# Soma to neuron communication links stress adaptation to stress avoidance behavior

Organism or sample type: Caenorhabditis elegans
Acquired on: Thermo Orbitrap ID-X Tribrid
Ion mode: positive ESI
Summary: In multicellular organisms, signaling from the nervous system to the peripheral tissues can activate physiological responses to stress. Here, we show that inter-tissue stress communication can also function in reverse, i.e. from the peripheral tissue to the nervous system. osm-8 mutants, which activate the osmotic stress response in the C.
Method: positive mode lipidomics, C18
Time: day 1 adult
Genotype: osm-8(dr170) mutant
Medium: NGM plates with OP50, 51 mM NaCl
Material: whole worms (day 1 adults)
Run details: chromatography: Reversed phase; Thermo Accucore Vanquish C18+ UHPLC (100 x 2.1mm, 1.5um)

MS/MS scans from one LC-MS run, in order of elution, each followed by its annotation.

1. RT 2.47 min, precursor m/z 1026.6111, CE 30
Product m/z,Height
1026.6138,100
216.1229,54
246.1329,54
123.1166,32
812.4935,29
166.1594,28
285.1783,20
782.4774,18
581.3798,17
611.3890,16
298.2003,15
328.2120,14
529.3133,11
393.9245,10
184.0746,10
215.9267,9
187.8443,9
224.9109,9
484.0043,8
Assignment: Not annotated.

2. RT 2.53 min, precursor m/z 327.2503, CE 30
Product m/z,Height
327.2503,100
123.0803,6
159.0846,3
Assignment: Ion C17H36NaO4+, likely [M+Na]+ of C17H36O4; structure open. Another ion of the same compound would help confirm this. Estimated probability 0.92.
Assigned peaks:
  123.0803 C8H11O+
  327.2503 C17H36NaO4+ (precursor)

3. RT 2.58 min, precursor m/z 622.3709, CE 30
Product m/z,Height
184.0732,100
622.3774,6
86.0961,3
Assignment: Ion formula C30H57NO10P+; adduct and structure open. Estimated probability 0.97.
Assigned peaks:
  184.0732 C5H15NO4P+
  622.3774 C30H57NO10P+ (precursor)

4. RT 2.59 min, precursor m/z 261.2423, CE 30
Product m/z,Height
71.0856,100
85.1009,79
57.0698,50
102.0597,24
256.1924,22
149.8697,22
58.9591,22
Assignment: Ion C15H33O3+, likely [M+H]+ of C15H32O3; structure open. Estimated probability 0.94.
Assigned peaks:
  57.0698 C4H9+
  71.0856 C5H11+
  85.1009 C6H13+

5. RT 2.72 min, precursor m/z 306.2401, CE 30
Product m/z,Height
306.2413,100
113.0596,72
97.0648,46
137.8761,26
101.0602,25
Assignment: Ion formula C17H33NNaO2+; adduct and structure open. Another ion of the same compound would help confirm this. Estimated probability 0.93.
Assigned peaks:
  97.0648 C6H9O+
  101.0602 C5H9O2+
  113.0596 C6H9O2+
  306.2413 C17H33NNaO2+ (precursor)

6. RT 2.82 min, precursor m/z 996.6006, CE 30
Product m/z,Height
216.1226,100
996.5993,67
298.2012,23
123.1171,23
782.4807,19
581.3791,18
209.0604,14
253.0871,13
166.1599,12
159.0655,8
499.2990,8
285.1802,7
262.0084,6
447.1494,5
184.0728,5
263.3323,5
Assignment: No confident match or formula.

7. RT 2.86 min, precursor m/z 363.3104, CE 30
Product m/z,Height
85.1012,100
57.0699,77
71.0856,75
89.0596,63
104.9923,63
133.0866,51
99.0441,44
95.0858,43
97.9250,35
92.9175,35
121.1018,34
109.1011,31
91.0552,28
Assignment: Ion formula C20H43O5+; adduct and structure open. Estimated probability 0.94.
Candidates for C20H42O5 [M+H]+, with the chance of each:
  3,6,9,12-Tetraoxatetracosan-1-ol, CCCCCCCCCCCCOCCOCCOCCOCCO, p=0.29
  other, p=0.71
Assigned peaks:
  57.0699 C4H9+
  71.0856 C5H11+
  85.1012 C6H13+
  95.0858 C7H11+
  99.0441 C5H7O2+
  109.1011 C8H13+
  121.1018 C9H13+

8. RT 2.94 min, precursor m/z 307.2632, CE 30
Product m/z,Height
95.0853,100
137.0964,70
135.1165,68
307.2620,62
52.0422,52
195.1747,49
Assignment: Ion formula C20H35O2+; adduct and structure open. Estimated probability 0.99.
Candidates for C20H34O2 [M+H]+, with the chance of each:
  CC1CC2(C)C(CCC3C4CCC(O)C4(C)CCC32)CC1O, p=0.18
  CC(O)C1CCC2C3CCC4CC(O)CCC4C3CCC12C, p=0.04
  CC1=CCC2(C(C)C)CC(C)(O2)C(=O)CCCC(C)CCC1 (in silico), p=0.03
  other, p=0.75
Assigned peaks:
  95.0853 C7H11+
  135.1165 C10H15+
  137.0964 C9H13O+
  195.1747 C13H23O+
  307.2620 C20H35O2+ (precursor)

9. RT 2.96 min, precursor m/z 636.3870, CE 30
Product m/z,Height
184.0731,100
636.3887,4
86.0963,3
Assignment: Ion formula C31H59NO10P+; adduct and structure open. Estimated probability 0.98.
Assigned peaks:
  184.0731 C5H15NO4P+
  636.3887 C31H59NO10P+ (precursor)

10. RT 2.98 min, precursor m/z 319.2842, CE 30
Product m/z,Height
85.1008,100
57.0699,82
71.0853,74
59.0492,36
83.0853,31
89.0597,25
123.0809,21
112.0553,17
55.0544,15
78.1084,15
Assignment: Ion C18H39O4+, likely [M+H]+ of C18H38O4; structure open. Estimated probability 0.95.
Assigned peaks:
  55.0544 C4H7+
  57.0699 C4H9+
  59.0492 C3H7O+
  71.0853 C5H11+
  83.0853 C6H11+
  85.1008 C6H13+
  123.0809 C8H11O+

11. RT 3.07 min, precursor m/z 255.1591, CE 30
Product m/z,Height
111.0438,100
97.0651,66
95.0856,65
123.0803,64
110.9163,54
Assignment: Ion formula C14H23O4+; adduct and structure open. Estimated probability 0.95.
Assigned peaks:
  95.0856 C7H11+
  97.0651 C6H9O+
  111.0438 C6H7O2+
  123.0803 C8H11O+

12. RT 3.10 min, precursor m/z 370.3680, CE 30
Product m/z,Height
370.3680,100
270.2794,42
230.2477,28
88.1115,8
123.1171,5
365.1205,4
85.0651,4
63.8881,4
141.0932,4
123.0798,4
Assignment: Ion formula probably C23H48NO2+. Estimated probability 0.83.
Candidates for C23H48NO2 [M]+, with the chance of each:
  CC1(C)CC(O)CC(C)(C)[N+]1(C)CCCCCCCCCCCCCO, p=0.13
  other, p=0.87
Assigned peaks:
  85.0651 C5H9O+
  88.1115 C5H14N+
  123.0798 C8H11O+
  123.1171 C9H15+
  230.2477 C14H32NO+
  270.2794 C17H36NO+
  370.3680 C23H48NO2+ (precursor)

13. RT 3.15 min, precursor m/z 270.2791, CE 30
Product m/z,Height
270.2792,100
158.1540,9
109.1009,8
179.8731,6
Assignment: Ion formula C17H36NO+; adduct and structure open. Estimated probability 0.98.
Assigned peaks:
  109.1009 C8H13+
  158.1540 C9H20NO+
  270.2792 C17H36NO+ (precursor)

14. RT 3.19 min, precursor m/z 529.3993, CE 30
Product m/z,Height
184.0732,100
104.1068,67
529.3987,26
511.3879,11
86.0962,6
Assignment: Level 4: C32H53N2O4+.
Assigned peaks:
  86.0962 C5H12N+
  104.1068 C5H14NO+
  184.0732 C9H12O4+•
  511.3879 C32H51N2O3+ (H2O lost)
  529.3987 C32H53N2O4+ (precursor)

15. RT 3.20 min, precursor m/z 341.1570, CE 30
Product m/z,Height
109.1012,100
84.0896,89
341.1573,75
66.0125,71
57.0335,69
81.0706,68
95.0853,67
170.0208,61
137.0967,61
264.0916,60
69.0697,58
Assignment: Ion formula C15H26NaO7+; adduct and structure open. Another ion of the same compound would help confirm this. Estimated probability 0.91.
Assigned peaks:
  57.0335 C3H5O+
  69.0697 C5H9+
  81.0706 C6H9+
  95.0853 C7H11+
  109.1012 C8H13+
  137.0967 C9H13O+
  170.0208 C7H6O5+•
  341.1573 C15H26NaO7+ (precursor)

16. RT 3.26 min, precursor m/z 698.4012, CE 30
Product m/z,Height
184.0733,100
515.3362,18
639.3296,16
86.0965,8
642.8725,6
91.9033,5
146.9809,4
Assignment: Ion formula C34H62NNaO10P+; adduct and structure open. Estimated probability 0.95.
Assigned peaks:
  86.0965 C5H12N+
  146.9809 C2H5NaO4P+
  515.3362 C31H47O6+

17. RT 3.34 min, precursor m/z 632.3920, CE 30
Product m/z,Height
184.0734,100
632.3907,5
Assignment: Ion formula C32H59NO9P+; adduct and structure open. Estimated probability 0.93.
Assigned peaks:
  184.0734 C5H15NO4P+
  632.3907 C32H59NO9P+ (precursor)

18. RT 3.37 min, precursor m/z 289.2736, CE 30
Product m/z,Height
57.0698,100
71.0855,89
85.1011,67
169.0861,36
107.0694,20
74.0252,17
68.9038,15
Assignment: Ion C17H37O3+, likely [M+H]+ of C17H36O3; structure open. Estimated probability 0.94.
Candidates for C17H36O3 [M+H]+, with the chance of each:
  2-(2-tridecoxyethoxy)ethanol, CCCCCCCCCCCCCOCCOCCO, p=0.27
  other, p=0.73
Assigned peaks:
  57.0698 C4H9+
  71.0855 C5H11+
  85.1011 C6H13+
  107.0694 C4H11O3+

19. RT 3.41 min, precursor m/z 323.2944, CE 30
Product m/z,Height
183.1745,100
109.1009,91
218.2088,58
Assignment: Ion formula C21H39O2+; adduct and structure open. Estimated probability 0.94.
Assigned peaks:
  109.1009 C8H13+
  183.1745 C12H23O+

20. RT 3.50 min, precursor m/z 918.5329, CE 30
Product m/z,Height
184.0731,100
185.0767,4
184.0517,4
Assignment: No annotation.
